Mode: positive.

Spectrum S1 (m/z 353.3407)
93.0701 6 C7H9+
95.0857 39 C7H11+
97.0648 6 C6H9O+
97.1013 38 C7H13+
99.0803 6 C6H11O+
107.0857 22 C8H11+
109.1013 100 C8H13+
111.1169 29 C8H15+
115.0755 7 C6H11O2+
121.1013 28 C9H13+
123.1169 46 C9H15+
125.0962 22 C8H13O+
125.1326 7 C9H17+
127.1116 8 C8H15O+
135.1169 19 C10H15+
137.1325 21 C10H17+
139.1117 7 C9H15O+
149.1325 40 C11H17+
151.1482 25 C11H19+
163.1480 8 C12H19+
165.1637 7 C12H21+
167.1433 5 C11H19O+
177.1636 5 C13H21+
191.1795 12 C14H23+
209.0787 4
265.1415 9
282.1588 4
353.3397 15 C23H45O2+ precursor
Annotation?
Likely formula C23H44O2 ([M+H]+, ion C23H45O2+). Eluted at 32.9 min.

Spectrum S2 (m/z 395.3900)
95.0858 52 C7H11+
97.1014 72 C7H13+
109.1013 95 C8H13+
111.1170 80 C8H15+
121.1015 14 C9H13+
123.1169 89 C9H15+
125.1326 30 C9H17+
127.1116 23 C8H15O+
135.1170 15 C10H15+
137.1325 56 C10H17+
149.1326 34 C11H17+
151.1482 72 C11H19+
163.1484 13 C12H19+
165.1638 33 C12H21+
167.0670 14
177.1641 13 C13H21+
191.1794 29 C14H23+
193.1953 19 C14H25+
211.2050 17 C14H27O+
233.2264 18
251.2371 15 C17H31O+
267.2679 14 C18H35O+
309.3162 13 C21H41O+ (C5H10O lost)
323.3424 15
335.3307 19 C23H43O+ (C3H8O lost)
363.3688 14
377.3776 32 C26H49O+ (H2O lost)
395.3918 100 C26H51O2+ precursor
Identity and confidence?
Likely formula C26H50O2 ([M+H]+, ion C26H51O2+). Eluted at 33.6 min.

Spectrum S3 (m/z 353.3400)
95.0857 30 C7H11+
97.1013 39 C7H13+
107.0858 13 C8H11+
109.1013 80 C8H13+
111.1170 41 C8H15+
115.0757 10 C6H11O2+
121.1013 20 C9H13+
123.1169 46 C9H15+
125.0961 29 C8H13O+
125.1325 19 C9H17+
127.1121 12 C8H15O+
135.1169 12 C10H15+
137.1325 27 C10H17+
139.1113 7 C9H15O+
149.1325 46 C11H17+
151.1482 32 C11H19+
163.1478 10 C12H19+
165.1637 9 C12H21+
167.1435 11 C11H19O+
177.1636 8 C13H21+
191.1796 23 C14H23+
254.2843 7
265.1405 10
277.2884 6 C20H37+ (C3H8O2 lost)
310.3474 8
317.3203 17 C23H41+ (2 H2O lost)
335.3340 16 C23H43O+ (H2O lost)
353.3373 100
Identity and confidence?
Likely formula C23H44O2 ([M+H]+, ion C23H45O2+). Eluted at 34.0 min.

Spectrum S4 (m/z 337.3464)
95.0857 35 C7H11+
97.1013 30 C7H13+
99.0444 5
99.0806 9 C6H11O+
107.0862 4 C8H11+
109.1013 49 C8H13+
111.1169 26 C8H15+
113.0959 5 C7H13O+
119.0854 4
121.1010 6 C9H13+
123.1168 38 C9H15+
125.1324 12 C9H17+
127.0758 6
127.1115 16 C8H15O+
135.1178 6 C10H15+
137.0955 5
137.1324 24 C10H17+
149.1320 6 C11H17+
151.1483 23 C11H19+
163.1489 4 C12H19+
165.1640 11 C12H21+
179.1785 4 C13H23+
193.1965 4 C14H25+
221.2258 5 C16H29+
249.1450 5
319.2993 13
319.3342 5 C23H43+ (H2O lost)
337.3472 100 C23H45O+ precursor
Best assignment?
Composition C23H45O+; not identified further. Eluted at 34.5 min.

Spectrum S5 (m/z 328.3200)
216.0746 2
267.2670 2
268.3006 5 C18H38N+ (C2H4O2 lost)
280.3009 4 C19H38N+ (CH4O2 lost)
285.3351 3
298.3109 79 C19H40NO+ (CH2O lost)
328.3182 100 C20H42NO2+ precursor
Identity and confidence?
Likely formula C20H41NO2 ([M+H]+, ion C20H42NO2+). Eluted at 35.4 min.
Possible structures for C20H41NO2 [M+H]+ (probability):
NAE 18:0, CCCCCCCCCCCCCCCCCC(=O)NCCO 0.38
N,N-Dimethylsphingosine, CCCCCCCCCCCCCC=CC(O)C(CO)N(C)C 0.03
something else 0.59

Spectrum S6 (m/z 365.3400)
95.0857 23 C7H11+
97.1013 15 C7H13+
109.1015 39 C8H13+
111.1171 17 C8H15+
113.0599 51 C6H9O2+
123.0807 13 C8H11O+
123.1171 41 C9H15+
125.1327 10 C9H17+
127.0756 21 C7H11O2+
137.0963 19 C9H13O+
137.1327 41 C10H17+
141.0912 19 C8H13O2+
151.1120 12 C10H15O+
151.1484 35 C11H19+
155.1069 25 C9H15O2+
165.1277 11 C11H17O+
165.1639 21 C12H21+
169.1223 16 C10H17O2+
179.1435 13 C12H19O+
179.1798 11 C13H23+
183.1382 12 C11H19O2+
193.1952 12 C14H25+
197.1538 16 C12H21O2+
211.1699 11 C13H23O2+
294.2796 18
319.3369 23 C23H43+ (CH2O2 lost)
347.3312 26 C24H43O+ (H2O lost)
365.3394 100 C24H45O2+ precursor
Best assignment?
Composition C24H45O2+; not identified further. Eluted at 35.5 min.

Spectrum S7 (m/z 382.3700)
95.0856 2
98.0601 2
111.1171 2
113.0597 3
123.1167 3
282.3159 7 C19H40N+
298.3105 3
322.3472 100 C22H44N+ (C2H4O2 lost)
323.3310 42 C22H43O+ (C2H5NO lost)
340.3571 5 C22H46NO+ (C2H2O lost)
352.3575 3
354.3730 9 C23H48NO+ (CO lost)
364.3572 17 C24H46NO+ (H2O lost)
382.3706 46 C24H48NO2+ precursor
Best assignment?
Likely formula C24H47NO2 ([M+H]+, ion C24H48NO2+). Eluted at 36.0 min.

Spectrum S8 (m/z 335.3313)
95.0858 10 C7H11+
97.0650 8 C6H9O+
97.1014 10 C7H13+
107.0858 6 C8H11+
109.1014 22 C8H13+
111.0807 4 C7H11O+
111.1170 12 C8H15+
121.1014 10 C9H13+
123.0810 2 C8H11O+
123.1171 23 C9H15+
125.0963 12 C8H13O+
125.1328 5 C9H17+
135.1170 6 C10H15+
137.1326 9 C10H17+
139.1121 3 C9H15O+
149.1325 10 C11H17+
151.1484 7 C11H19+
163.1483 5 C12H19+
165.1640 4 C12H21+
167.1433 13 C11H19O+
177.1639 5 C13H21+
181.1586 3 C12H21O+
191.1796 11 C14H23+
205.1955 2 C15H25+
209.1905 2 C14H25O+
291.3064 2 C21H39+ (C2H4O lost)
317.3206 8 C23H41+ (H2O lost)
335.3315 100 C23H43O+ precursor
What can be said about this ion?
Composition C23H43O+; not identified further. Eluted at 36.4 min.

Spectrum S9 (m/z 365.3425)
95.0859 49 C7H11+
97.1015 27 C7H13+
109.1015 78 C8H13+
111.0807 13 C7H11O+
111.1172 23 C8H15+
113.0600 100 C6H9O2+
123.0808 33 C8H11O+
123.1171 77 C9H15+
127.0757 30 C7H11O2+
137.0964 31 C9H13O+
137.1328 65 C10H17+
141.0913 25 C8H13O2+
151.1122 22 C10H15O+
151.1485 52 C11H19+
155.1070 37 C9H15O2+
165.1278 21 C11H17O+
165.1641 29 C12H21+
169.1226 18 C10H17O2+
179.1435 22 C12H19O+
179.1799 20 C13H23+
183.1382 18 C11H19O2+
193.1591 15 C13H21O+
193.1954 16 C14H25+
197.1539 16 C12H21O2+
207.1748 14 C14H23O+
319.3365 17 C23H43+ (CH2O2 lost)
347.3314 27 C24H43O+ (H2O lost)
365.3410 33 C24H45O2+ precursor
Identity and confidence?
Likely formula C24H44O2 ([M+H]+, ion C24H45O2+). Eluted at 36.7 min.

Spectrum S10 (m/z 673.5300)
138.1278 3
184.0735 100 C5H15NO4P+
561.4186 3
What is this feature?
Lipid: SM 32:2;O2 (C37H73N2O6P, [M+H]+). Eluted at 38.1 min.

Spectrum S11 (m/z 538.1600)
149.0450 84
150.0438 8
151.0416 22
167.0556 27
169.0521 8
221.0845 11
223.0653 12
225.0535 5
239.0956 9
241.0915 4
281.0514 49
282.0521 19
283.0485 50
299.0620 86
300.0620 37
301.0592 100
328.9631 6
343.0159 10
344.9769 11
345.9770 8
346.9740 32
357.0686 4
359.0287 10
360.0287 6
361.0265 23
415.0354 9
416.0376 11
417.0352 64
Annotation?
No confident match or formula. Eluted at 38.4 min.

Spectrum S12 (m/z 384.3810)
95.0862 1
97.1009 1
109.1014 1
298.3110 2 C19H40NO+ (C5H10O lost)
323.3312 34 C22H43O+ (C2H7NO lost)
324.3301 1
324.3608 2 C22H46N+ (C2H4O2 lost)
328.3571 2 C21H46NO+ (C3H4O lost)
338.3783 15 C23H48N+ (CH2O2 lost)
354.3695 1
366.3728 8 C24H48NO+ (H2O lost)
384.3837 100 C24H50NO2+ precursor
What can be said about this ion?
Likely formula C24H49NO2 ([M+H]+, ion C24H50NO2+). Eluted at 39.2 min.

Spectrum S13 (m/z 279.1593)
95.0859 3 C7H11+
97.1009 2
109.1011 4 C8H13+
149.0235 100 C8H5O3+
149.1327 2
261.1852 2
261.2201 3
261.2572 2
What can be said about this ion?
Level 3: C16H22O4 | [M+H]+ | Dibutyl phthalate or isomer | CCCCOC(=O)c1ccccc1C(=O)OCCCC. Compound class: Benzene and substituted derivatives. Eluted at 39.8 min.

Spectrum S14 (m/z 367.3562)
93.0692 14 C7H9+
95.0857 72 C7H11+
97.0654 13 C6H9O+
97.1013 100 C7H13+
107.0866 19 C8H11+
109.1013 88 C8H13+
111.0803 27 C7H11O+
111.1170 76 C8H15+
113.0943 12
117.0551 35
121.1013 33 C9H13+
123.1170 66 C9H15+
125.0959 14 C8H13O+
125.1327 36 C9H17+
135.1179 14 C10H15+
137.1328 45 C10H17+
149.1320 23 C11H17+
151.1479 23 C11H19+
153.1276 13 C10H17O+
163.1481 18 C12H19+
205.1942 14
253.2522 14 C17H33O+
265.1393 19
279.1575 16
302.9358 11
307.1883 12
325.3089 12 C21H41O2+ (C3H6 lost)
349.3448 33 C24H45O+ (H2O lost)
What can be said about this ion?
Likely formula C24H46O2 ([M+H]+, ion C24H47O2+). Eluted at 40.1 min.

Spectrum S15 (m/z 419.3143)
95.0857 3
109.1014 4
111.1177 2
121.1014 3
123.1175 5 C9H15+
135.0817 2
149.0235 100 C8H5O3+
149.0600 28 C9H9O2+
179.1060 2
Identity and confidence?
Likely formula C26H42O4 ([M+H]+, ion C26H43O4+). Class: Benzene and substituted derivatives. Eluted at 41.5 min.
Possible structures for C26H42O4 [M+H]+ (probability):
Diisononyl phthalate, CC(C)CCCCCCOC(=O)c1ccccc1C(=O)OCCCCCCC(C)C 0.30
Octyl decyl phthalate, CCCCCCCCCCOC(=O)c1ccccc1C(=O)OCCCCCCCC 0.03
Dinonyl phthalate, CCCCCCCCCOC(=O)c1ccccc1C(=O)OCCCCCCCCC 0.03
something else 0.64

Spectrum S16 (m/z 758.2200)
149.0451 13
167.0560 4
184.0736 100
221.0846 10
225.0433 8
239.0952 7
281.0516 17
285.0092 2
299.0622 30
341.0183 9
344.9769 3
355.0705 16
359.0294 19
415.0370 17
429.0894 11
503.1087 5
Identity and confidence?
Unknown. Eluted at 42.1 min.

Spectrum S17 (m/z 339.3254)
95.0857 71 C7H11+
97.1014 100 C7H13+
107.0856 19 C8H11+
109.1013 60 C8H13+
111.0805 14 C7H11O+
111.1171 57 C8H15+
121.1015 30 C9H13+
123.1173 36 C9H15+
125.1329 17 C9H17+
135.1168 35 C10H15+
137.1321 25 C10H17+
139.1116 10 C9H15O+
149.1326 37 C11H17+
151.1485 15 C11H19+
153.1269 18 C10H17O+
163.1478 18 C12H19+
165.1642 9 C12H21+
167.1417 9 C11H19O+
177.1266 10
177.1646 9 C13H21+
247.2434 10
265.2537 16 C18H33O+ (C4H10O lost)
279.1212 14
303.3050 18 C22H39+ (2 H2O lost)
304.3072 14
321.2861 11
321.3122 19
322.3178 20
Identity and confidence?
Composition C22H43O2+; not identified further. Eluted at 42.2 min.

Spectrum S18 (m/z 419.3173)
93.0060 2
95.0858 5 C7H11+
97.1014 5 C7H13+
106.9015 3
107.0852 3
109.1015 11 C8H13+
111.1172 4
123.0428 3
123.1170 9 C9H15+
125.0959 3
137.1325 4 C10H17+
138.1000 2
149.0235 100 C8H5O3+
149.0605 2
165.1317 2
179.1786 2
208.2145 2
224.2796 2
245.0282 3
266.7013 2
387.3727 4
Identity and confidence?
Likely formula C26H42O4 ([M+H]+, ion C26H43O4+). Class: Benzene and substituted derivatives. Eluted at 42.5 min.
Possible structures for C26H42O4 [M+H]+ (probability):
Diisononyl phthalate, CC(C)CCCCCCOC(=O)c1ccccc1C(=O)OCCCCCCC(C)C 0.30
Octyl decyl phthalate, CCCCCCCCCCOC(=O)c1ccccc1C(=O)OCCCCCCCC 0.03
Dinonyl phthalate, CCCCCCCCCOC(=O)c1ccccc1C(=O)OCCCCCCCCC 0.03
something else 0.64

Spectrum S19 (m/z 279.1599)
95.0859 2 C7H11+
109.1014 3 C8H13+
121.1011 3 C9H13+
123.0803 2 C8H11O+
137.0960 2 C9H13O+
149.0235 100 C8H5O3+
221.1143 2
261.2239 2
What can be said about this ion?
[M+H]+ of C16H22O4. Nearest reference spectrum Dibutyl phthalate, O(CCCC)C(=O)c1ccccc1C(=O)OCCCC; the fit is partial, so an isomer is as likely. (Benzenoids / Benzene and substituted derivatives). Eluted at 43.1 min.

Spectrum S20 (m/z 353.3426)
95.0858 54 C7H11+
97.1016 58 C7H13+
106.9032 8
107.0856 17 C8H11+
109.1015 82 C8H13+
111.0806 11 C7H11O+
111.1173 31 C8H15+
121.1015 18 C9H13+
123.0805 8 C8H11O+
123.1172 55 C9H15+
125.0965 18 C8H13O+
125.1327 10 C9H17+
135.1176 25 C10H15+
137.1325 21 C10H17+
149.1327 27 C11H17+
151.1477 17 C11H19+
163.1479 15 C12H19+
165.1643 8 C12H21+
177.1636 13 C13H21+
193.0852 9
209.0785 20
265.1422 34
282.1615 16
283.1631 11
285.2791 100 C18H37O2+ (C5H8 lost)
310.3445 8
335.1455 9
335.3301 43 C23H43O+ (H2O lost)
Which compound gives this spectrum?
Likely formula C23H44O2 ([M+H]+, ion C23H45O2+). Eluted at 43.5 min.

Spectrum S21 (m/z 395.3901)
93.0701 5 C7H9+
95.0858 35 C7H11+
97.0653 4 C6H9O+
97.1015 39 C7H13+
107.0858 21 C8H11+
109.1014 100 C8H13+
111.0807 13 C7H11O+
111.1172 32 C8H15+
115.0758 8 C6H11O2+
121.1015 25 C9H13+
123.1171 43 C9H15+
125.0963 24 C8H13O+
125.1329 10 C9H17+
127.1118 5 C8H15O+
135.1173 12 C10H15+
137.1327 20 C10H17+
139.1122 7 C9H15O+
149.1328 37 C11H17+
151.1485 23 C11H19+
163.1482 9 C12H19+
165.1638 7 C12H21+
167.1437 7 C11H19O+
177.1640 4 C13H21+
179.1789 3
191.1798 11 C14H23+
319.3351 3
377.3776 3
395.3914 11 C26H51O2+ precursor
Which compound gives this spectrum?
Likely formula C26H50O2 ([M+H]+, ion C26H51O2+). Eluted at 44.0 min.

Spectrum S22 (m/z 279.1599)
95.0854 2 C7H11+
109.1013 3 C8H13+
121.1015 2 C9H13+
137.0965 3 C9H13O+
149.0234 100 C8H5O3+
261.1469 2
261.2227 2
Identity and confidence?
Formula C16H22O4, ion [M+H]+. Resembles Dibutyl phthalate (c1ccc(C(=O)OCCCC)c(C(=O)OCCCC)c1) but not peak for peak; possibly an isomer. Belongs to Benzenoids / Benzene and substituted derivatives. Eluted at 44.2 min.

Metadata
Source: Homo sapiens
Acquired on: LTQ Orbitrap Velos
Preparation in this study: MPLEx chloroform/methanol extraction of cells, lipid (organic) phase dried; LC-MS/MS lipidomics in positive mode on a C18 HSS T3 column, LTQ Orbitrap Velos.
Treatment: icMERS-CoV infection
Method: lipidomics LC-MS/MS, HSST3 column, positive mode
Time: 12 h
Material: primary lung fibroblasts
Project: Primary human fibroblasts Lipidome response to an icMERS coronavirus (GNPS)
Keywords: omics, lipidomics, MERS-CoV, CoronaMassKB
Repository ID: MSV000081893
